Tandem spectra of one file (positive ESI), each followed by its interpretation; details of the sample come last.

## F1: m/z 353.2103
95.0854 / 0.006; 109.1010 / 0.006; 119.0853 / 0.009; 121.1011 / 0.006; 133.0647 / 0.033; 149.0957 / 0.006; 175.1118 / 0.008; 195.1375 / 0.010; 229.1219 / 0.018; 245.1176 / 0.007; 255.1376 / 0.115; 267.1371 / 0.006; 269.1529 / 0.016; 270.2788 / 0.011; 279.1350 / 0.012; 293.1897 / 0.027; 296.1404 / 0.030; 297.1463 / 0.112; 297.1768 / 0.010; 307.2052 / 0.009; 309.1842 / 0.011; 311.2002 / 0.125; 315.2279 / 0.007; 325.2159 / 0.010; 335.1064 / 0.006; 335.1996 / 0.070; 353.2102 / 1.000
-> The ion is C23H29O3+. RT = 13.5 min.
Peak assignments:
  353.2102 C23H29O3+ precursor
  335.1996 C23H27O2+
  325.2159 C22H29O2+
  311.2002 C21H27O2+
  309.1842 C21H25O2+
  307.2052 C22H27O+
  296.1404 C19H20O3+•
  293.1897 C21H25O+
  269.1529 C18H21O2+
  267.1371 C18H19O2+
  255.1376 C17H19O2+
  245.1176 C15H17O3+
  229.1219 C15H17O2+
  195.1375 C12H19O2+
  175.1118 C12H15O+
  149.0957 C10H13O+
  133.0647 C9H9O+
  121.1011 C9H13+
  119.0853 C9H11+
  109.1010 C8H13+
  95.0854 C7H11+

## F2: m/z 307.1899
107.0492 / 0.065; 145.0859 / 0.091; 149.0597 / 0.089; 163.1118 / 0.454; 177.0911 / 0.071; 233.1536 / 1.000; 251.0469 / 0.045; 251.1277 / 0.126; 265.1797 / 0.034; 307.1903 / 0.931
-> The ion is C18H27O4+. RT = 12.0 min.
Peak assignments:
  307.1903 C18H27O4+ precursor
  251.1277 C14H19O4+
  233.1536 C15H21O2+
  177.0911 C11H13O2+
  163.1118 C11H15O+
  149.0597 C9H9O2+
  145.0859 C7H13O3+
  107.0492 C7H7O+

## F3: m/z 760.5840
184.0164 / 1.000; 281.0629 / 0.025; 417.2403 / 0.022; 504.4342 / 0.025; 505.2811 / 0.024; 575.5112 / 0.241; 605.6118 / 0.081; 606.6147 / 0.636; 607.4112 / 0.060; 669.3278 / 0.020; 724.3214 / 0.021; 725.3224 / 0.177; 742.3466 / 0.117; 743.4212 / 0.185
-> The ion is C42H83NO8P+. Likely class: Glycerophospholipids. RT = 9.3 min.
Peak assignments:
  606.6147 C40H80NO2+
  184.0164 C7H7NO3P+

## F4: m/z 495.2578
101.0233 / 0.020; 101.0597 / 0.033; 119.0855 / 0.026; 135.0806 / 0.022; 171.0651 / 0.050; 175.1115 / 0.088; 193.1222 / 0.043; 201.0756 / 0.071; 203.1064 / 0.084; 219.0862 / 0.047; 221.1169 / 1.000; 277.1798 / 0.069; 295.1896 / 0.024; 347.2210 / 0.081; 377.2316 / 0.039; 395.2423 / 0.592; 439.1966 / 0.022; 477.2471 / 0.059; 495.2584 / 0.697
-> Formula only (level 4): ion C26H39O9+; adduct uncertain. RT = 8.9 min.
Peak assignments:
  495.2584 C26H39O9+ precursor
  477.2471 C26H37O8+
  395.2423 C22H35O6+
  347.2210 C21H31O4+
  277.1798 C17H25O3+
  221.1169 C13H17O3+
  219.0862 C9H15O6+
  203.1064 C13H15O2+
  201.0756 C9H13O5+
  193.1222 C12H17O2+
  175.1115 C12H15O+
  171.0651 C8H11O4+

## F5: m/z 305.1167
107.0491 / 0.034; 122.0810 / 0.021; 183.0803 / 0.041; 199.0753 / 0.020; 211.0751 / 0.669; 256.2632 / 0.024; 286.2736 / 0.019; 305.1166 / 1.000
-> The ion is C20H17O3+. RT = 9.2 min.
Peak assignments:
  305.1166 C20H17O3+ precursor
  211.0751 C14H11O2+
  183.0803 C13H11O+
  107.0491 C7H7O+

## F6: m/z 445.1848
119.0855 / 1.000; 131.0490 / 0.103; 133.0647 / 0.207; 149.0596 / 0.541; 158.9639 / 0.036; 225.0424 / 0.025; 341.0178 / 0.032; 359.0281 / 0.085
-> C24H29O8+; most likely C24H28O8 as [M+H]+. No structure assigned. RT = 7.7 min.
Peak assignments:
  149.0596 C9H9O2+
  133.0647 C9H9O+
  131.0490 C9H7O+
  119.0855 C9H11+

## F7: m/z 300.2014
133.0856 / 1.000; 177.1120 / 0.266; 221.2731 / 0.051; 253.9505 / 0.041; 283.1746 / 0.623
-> Best structure, with high confidence: Hexaethylene glycol, OCCOCCOCCOCCOCCOCCO (C12H26O7, [M+NH4]+). RT = 3.9 min.
Structure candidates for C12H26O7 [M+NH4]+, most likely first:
  Hexaethylene glycol, OCCOCCOCCOCCOCCOCCO: 0.98
  not listed: 0.02
Peak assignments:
  283.1746 C12H27O7+
  133.0856 C6H13O3+ (*CCOCCOCCO)

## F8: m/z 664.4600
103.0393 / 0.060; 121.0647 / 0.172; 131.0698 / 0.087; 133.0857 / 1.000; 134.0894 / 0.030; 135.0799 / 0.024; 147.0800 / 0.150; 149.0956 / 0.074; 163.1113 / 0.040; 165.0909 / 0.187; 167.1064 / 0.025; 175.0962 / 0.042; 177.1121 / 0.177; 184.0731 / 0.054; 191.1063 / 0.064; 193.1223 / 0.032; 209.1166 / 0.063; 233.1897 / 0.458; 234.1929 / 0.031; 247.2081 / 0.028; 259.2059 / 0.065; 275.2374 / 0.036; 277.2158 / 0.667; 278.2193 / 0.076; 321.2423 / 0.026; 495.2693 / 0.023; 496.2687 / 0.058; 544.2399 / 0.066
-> C34H66NO11+; most likely C34H62O11 as [M+NH4]+. No structure assigned. RT = 13.8 min.
Structure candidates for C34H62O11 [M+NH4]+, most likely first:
  Oxtoxynol-10, CC(C)(C)CC(C)(C)c1ccc(OCCOCCOCCOCCOCCOCCOCCOCCOCCOCCO)cc1: 0.47
  CCCCCCCCc1ccc(OCCOCCOCCOCCOCCOCCOCCOCCOCCOCCO)cc1: 0.09
  CCCCCC(C)(C)c1ccc(OCCOCCOCCOCCOCCOCCOCCOCCOCCOCCO)cc1: 0.03
  not listed: 0.41
Peak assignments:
  277.2158 C18H29O2+
  259.2059 C18H27O+
  233.1897 C16H25O+
  209.1166 C12H17O3+
  191.1063 C12H15O2+
  177.1121 C8H17O4+
  175.0962 C8H15O4+
  165.0909 C10H13O2+
  149.0956 C10H13O+
  147.0800 C10H11O+
  133.0857 C6H13O3+
  131.0698 C6H11O3+
  121.0647 C8H9O+
  103.0393 C4H7O3+

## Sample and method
Source: Homo sapiens
Mass spectrometer: LTQ Orbitrap Velos
Preparation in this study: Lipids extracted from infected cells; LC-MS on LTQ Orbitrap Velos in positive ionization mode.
This injection: method: lipidomics, positive ionization, LTQ Orbitrap Velos; material: cells; strain: 2B4; treatment: icSARS-CoV delta ORF6 mutant infection; dose: MOI 5; time: 36 h post-infection
Title: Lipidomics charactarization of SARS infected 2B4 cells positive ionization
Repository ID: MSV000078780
